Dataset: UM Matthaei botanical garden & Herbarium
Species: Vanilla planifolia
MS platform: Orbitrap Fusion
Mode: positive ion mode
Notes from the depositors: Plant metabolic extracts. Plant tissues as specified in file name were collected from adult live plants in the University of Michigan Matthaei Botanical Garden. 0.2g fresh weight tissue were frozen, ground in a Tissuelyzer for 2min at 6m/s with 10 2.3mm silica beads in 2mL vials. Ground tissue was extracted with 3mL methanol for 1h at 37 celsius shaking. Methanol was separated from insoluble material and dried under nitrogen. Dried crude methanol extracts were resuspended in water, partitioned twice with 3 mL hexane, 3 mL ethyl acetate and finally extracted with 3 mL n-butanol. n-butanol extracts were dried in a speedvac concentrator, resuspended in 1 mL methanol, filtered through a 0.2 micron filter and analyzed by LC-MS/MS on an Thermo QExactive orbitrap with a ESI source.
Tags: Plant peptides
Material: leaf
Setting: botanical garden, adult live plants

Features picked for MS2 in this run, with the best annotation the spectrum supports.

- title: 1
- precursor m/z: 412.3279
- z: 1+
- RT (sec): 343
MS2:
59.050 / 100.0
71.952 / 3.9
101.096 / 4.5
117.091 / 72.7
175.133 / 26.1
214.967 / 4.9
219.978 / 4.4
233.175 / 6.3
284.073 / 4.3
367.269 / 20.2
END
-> Ion C20H46NO7+, likely [M+NH4]+ of C20H42O7; structure open. Class: Organooxygen compounds. (p = 0.96).
Peaks:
  59.050 = C3H7O+
  101.096 = C6H13O+
  117.091 = C6H13O2+
  175.133 = C9H19O3+
  367.269 = C18H39O7+ (C2H7N lost)
Ranked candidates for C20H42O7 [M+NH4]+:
  CCOC(C)COC(C)COC(C)COC(C)COC(C)COC(C)CO, p=24%
  CCOCC(C)OCC(C)OCC(C)OCC(C)OCC(C)OCC(C)O, p=20%
  other, p=56%

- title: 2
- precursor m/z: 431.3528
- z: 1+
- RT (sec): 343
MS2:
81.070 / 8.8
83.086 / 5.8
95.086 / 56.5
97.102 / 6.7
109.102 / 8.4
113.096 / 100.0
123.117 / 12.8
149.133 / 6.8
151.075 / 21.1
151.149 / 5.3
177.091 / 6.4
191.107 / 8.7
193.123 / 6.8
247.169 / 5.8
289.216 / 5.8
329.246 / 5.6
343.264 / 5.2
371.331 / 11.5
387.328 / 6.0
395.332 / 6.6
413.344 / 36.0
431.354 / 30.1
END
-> The ion is C28H47O3+. (p = 0.99).
Peaks:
  81.070 = C6H9+
  83.086 = C6H11+
  95.086 = C7H11+
  97.102 = C7H13+
  109.102 = C8H13+
  113.096 = C7H13O+
  123.117 = C9H15+
  149.133 = C11H17+
  151.075 = C9H11O2+
  151.149 = C11H19+
  177.091 = C11H13O2+
  191.107 = C12H15O2+
  193.123 = C12H17O2+
  247.169 = C16H23O2+
  289.216 = C19H29O2+
  343.264 = C23H35O2+ (C5H12O lost)
  371.331 = C26H43O+ (C2H4O2 lost)
  387.328 = C26H43O2+ (C2H4O lost)
  395.332 = C28H43O+ (2 H2O lost)
  413.344 = C28H45O2+ (H2O lost)
  431.354 = C28H47O3+ precursor

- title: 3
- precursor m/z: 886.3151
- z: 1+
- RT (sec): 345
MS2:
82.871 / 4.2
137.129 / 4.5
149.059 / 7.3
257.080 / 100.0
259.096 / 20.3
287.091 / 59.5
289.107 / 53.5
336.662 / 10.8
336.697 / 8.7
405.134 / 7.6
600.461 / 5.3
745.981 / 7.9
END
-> Not annotated.

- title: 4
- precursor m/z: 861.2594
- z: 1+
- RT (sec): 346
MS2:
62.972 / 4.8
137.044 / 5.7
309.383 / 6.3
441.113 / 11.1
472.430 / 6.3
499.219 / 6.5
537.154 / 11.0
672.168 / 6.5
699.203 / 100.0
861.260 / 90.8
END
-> No annotation.

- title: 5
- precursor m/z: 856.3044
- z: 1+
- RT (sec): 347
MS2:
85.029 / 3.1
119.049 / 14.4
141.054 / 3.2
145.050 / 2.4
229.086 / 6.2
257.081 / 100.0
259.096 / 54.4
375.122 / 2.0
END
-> No annotation.
